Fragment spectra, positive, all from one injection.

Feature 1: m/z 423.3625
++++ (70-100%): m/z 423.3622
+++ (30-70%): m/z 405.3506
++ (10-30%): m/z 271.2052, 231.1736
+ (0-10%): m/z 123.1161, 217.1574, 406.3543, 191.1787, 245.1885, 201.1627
Composition C30H47O+; not identified further. RT 18.8 min.

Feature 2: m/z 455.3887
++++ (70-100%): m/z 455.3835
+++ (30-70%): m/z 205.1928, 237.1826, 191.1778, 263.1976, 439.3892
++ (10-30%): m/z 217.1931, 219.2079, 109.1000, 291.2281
Peaks explained: 263.1976 C17H27O2+, 237.1826 C15H25O2+, 219.2079 C16H27+. Composition C31H51O2+; not identified further. RT 18.5 min.

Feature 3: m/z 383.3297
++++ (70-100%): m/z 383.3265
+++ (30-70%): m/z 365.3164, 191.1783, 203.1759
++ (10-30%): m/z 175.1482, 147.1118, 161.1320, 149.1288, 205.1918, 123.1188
Fragments: 365.3164 C27H41+, 175.1482 C13H19+. Composition C27H43O+; not identified further. RT 18.5 min.

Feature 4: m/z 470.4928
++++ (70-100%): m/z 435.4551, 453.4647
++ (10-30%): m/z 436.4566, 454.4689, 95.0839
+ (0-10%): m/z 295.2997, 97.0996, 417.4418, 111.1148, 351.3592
Likely formula C30H60O2 ([M+NH4]+, ion C30H64NO2+). RT 18.8 min.

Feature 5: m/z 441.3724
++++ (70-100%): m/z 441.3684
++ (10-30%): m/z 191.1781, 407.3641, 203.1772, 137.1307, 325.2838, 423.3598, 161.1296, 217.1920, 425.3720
Composition C30H49O2+; not identified further. RT 18.7 min.

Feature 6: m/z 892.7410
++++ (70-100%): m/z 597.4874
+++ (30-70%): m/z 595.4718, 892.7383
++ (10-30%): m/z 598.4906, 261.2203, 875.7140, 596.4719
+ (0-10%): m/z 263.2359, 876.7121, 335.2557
triacylglycerol; TG 54:8; C57H94O6; [M+NH4]+. RT 18.8 min.

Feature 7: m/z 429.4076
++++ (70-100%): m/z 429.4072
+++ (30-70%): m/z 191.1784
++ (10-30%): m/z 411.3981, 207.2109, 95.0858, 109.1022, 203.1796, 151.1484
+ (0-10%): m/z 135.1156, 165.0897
Fragments: 411.3981 C30H51+, 207.2109 C15H27+. Likely formula C30H52O ([M+H]+, ion C30H53O+). RT 19.2 min.

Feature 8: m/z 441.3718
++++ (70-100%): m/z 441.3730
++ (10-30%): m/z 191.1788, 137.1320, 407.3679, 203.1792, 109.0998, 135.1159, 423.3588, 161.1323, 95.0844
Composition C30H49O2+; not identified further. RT 18.9 min.

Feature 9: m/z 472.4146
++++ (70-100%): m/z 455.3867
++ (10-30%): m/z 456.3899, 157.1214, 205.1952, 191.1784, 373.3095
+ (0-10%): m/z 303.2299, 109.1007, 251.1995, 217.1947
Peaks explained: 455.3867 C31H51O2+, 373.3095 C25H41O2+, 157.1214 C9H17O2+. Tentative composition C31H54NO2+. RT 18.9 min.

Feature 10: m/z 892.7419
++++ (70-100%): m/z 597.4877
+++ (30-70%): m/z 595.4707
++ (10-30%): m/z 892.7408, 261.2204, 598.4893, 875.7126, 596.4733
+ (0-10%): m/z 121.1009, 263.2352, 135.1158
Level 3: TG 54:8 | C57H94O6 | [M+NH4]+. RT 18.9 min.

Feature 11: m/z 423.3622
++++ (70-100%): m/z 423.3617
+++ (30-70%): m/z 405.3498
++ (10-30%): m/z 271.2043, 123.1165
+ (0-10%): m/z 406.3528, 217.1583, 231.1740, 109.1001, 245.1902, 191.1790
Composition C30H47O+; not identified further. RT 18.8 min.

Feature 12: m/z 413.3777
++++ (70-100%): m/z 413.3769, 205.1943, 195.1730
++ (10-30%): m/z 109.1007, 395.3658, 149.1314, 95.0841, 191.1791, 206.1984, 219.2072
Fragments: 395.3658 C29H47+, 195.1730 C13H23O+, 109.1007 C8H13+, 95.0841 C7H11+. Composition C29H49O+; not identified further. RT 18.9 min.

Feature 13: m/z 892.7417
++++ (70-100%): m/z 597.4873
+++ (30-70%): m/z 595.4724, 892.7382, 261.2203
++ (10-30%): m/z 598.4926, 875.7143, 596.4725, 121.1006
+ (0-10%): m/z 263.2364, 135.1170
Level 3: TG 54:8 | C57H94O6 | [M+NH4]+. Sum composition; the individual chains are not resolved. RT 19.0 min.

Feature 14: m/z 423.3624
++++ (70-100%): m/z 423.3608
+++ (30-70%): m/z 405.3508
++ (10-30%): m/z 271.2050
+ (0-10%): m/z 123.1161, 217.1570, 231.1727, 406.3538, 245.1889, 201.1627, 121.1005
Peaks explained: 405.3508 C30H45+, 271.2050 C19H27O+. Composition C30H47O+; not identified further. RT 18.8 min.

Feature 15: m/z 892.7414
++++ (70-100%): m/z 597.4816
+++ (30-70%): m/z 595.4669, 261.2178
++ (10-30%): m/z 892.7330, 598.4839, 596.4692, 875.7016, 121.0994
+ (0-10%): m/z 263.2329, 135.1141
Main product ions: 597.4816 C39H65O4+, 595.4669 C39H63O4+, 261.2178 C18H29O+. Composition C57H98NO6+; not identified further. Likely class: Glycerolipids. RT 18.6 min.

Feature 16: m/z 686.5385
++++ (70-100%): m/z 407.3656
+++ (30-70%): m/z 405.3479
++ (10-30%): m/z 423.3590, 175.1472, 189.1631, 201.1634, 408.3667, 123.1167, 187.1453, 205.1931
Unassigned. RT 18.5 min.

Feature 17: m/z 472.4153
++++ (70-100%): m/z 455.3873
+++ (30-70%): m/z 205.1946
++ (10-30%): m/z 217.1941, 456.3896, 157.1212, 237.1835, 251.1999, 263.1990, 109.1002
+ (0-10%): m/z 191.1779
Tentative composition C31H54NO2+. RT 18.4 min.

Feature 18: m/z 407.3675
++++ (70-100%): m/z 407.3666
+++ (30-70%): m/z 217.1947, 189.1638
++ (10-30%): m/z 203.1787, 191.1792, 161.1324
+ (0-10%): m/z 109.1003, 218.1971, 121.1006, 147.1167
Main product ions: 147.1167 C11H15+, 109.1003 C8H13+. Composition C30H47+; not identified further. May be an in-source fragment. RT 18.8 min.

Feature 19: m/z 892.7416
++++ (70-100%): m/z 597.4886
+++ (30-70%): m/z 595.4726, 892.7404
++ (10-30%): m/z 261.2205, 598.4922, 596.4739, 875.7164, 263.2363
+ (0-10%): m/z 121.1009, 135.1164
Level 3: TG 54:8 | C57H94O6 | [M+NH4]+. RT 19.0 min.

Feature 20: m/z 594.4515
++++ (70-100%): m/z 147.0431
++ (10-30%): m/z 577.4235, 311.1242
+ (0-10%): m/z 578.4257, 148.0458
Peaks explained: 577.4235 C38H57O4+, 147.0431 C9H7O2+. Likely formula C38H56O4 ([M+NH4]+, ion C38H60NO4+). Likely class: Prenol lipids. RT 18.5 min.
Candidates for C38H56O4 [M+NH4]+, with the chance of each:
Cc1c(C)c2c(c(C)c1OC(=O)C=Cc1ccc(O)cc1)CCC(C)(CCCC(C)CCCC(C)CCCC(C)C)O2 (in silico) 16%
not listed 84%

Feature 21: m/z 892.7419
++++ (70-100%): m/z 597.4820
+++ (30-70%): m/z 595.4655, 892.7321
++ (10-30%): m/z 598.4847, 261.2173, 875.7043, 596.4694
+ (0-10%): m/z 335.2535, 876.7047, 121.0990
Composition C57H98NO6+; not identified further. RT 18.6 min.

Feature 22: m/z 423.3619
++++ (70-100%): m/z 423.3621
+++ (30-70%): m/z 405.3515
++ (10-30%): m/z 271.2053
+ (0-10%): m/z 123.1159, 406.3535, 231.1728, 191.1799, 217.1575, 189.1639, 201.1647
Fragments: 405.3515 C30H45+, 271.2053 C19H27O+. Composition C30H47O+; not identified further. RT 18.9 min.

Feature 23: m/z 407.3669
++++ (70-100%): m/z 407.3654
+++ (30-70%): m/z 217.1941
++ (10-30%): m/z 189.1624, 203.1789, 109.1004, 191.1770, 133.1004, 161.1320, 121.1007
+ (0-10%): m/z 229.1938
Composition C30H47+; not identified further. RT 19.2 min.
Candidates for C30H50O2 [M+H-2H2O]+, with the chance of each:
Betulin, C=C(C)C1CCC2(CO)CCC3(C)C(CCC4C5(C)CCC(O)C(C)(C)C5CCC43C)C12 13%
not listed 87%

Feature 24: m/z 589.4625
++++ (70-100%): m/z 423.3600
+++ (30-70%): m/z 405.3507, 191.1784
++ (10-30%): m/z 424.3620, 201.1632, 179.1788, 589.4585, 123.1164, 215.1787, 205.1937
Unknown. RT 18.7 min.

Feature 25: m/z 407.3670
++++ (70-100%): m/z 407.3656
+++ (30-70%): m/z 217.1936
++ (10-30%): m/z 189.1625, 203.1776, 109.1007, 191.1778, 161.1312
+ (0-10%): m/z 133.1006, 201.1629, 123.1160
Fragments: 201.1629 C15H21+, 123.1160 C9H15+, 109.1007 C8H13+. Composition C30H47+; not identified further. RT 18.5 min.
Candidates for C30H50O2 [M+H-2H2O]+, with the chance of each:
Betulin, C=C(C)C1CCC2(CO)CCC3(C)C(CCC4C5(C)CCC(O)C(C)(C)C5CCC43C)C12 13%
not listed 87%

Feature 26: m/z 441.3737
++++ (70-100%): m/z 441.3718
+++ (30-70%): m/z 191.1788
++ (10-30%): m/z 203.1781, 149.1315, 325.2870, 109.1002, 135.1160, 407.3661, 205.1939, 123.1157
Composition C30H49O2+; not identified further. RT 18.4 min.

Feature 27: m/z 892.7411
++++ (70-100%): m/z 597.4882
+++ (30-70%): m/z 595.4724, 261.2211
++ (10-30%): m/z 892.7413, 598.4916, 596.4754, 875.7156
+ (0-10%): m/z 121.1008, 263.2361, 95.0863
Peaks explained: 597.4882 C39H65O4+, 595.4724 C39H63O4+, 261.2211 C18H29O+. Lipid: TG 54:8 (C57H94O6, [M+NH4]+). RT 19.0 min.

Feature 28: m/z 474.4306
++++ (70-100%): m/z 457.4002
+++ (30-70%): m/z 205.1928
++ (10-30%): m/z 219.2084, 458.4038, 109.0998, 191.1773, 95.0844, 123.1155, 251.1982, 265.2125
Main product ions: 457.4002 C31H53O2+, 219.2084 C16H27+, 109.0998 C8H13+, 95.0844 C7H11+. Composition C31H56NO2+; not identified further. RT 18.6 min.

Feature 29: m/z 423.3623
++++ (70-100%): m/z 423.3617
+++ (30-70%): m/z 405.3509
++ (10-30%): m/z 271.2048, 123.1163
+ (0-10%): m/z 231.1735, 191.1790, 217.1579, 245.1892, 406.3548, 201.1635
Composition C30H47O+; not identified further. RT 18.8 min.

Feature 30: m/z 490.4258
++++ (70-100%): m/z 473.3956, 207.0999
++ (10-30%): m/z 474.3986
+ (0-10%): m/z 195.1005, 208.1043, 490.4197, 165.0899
Fragments: 473.3956 C31H53O3+, 207.0999 C12H15O3+, 195.1005 C11H15O3+. Composition C31H56NO3+; not identified further. RT 18.7 min.

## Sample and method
Organism or sample type: Euphorbia platyclada
Acquired on: Maxis II q-TOF
Preparation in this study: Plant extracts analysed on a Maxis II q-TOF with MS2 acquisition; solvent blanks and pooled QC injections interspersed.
Project: Various plant parts
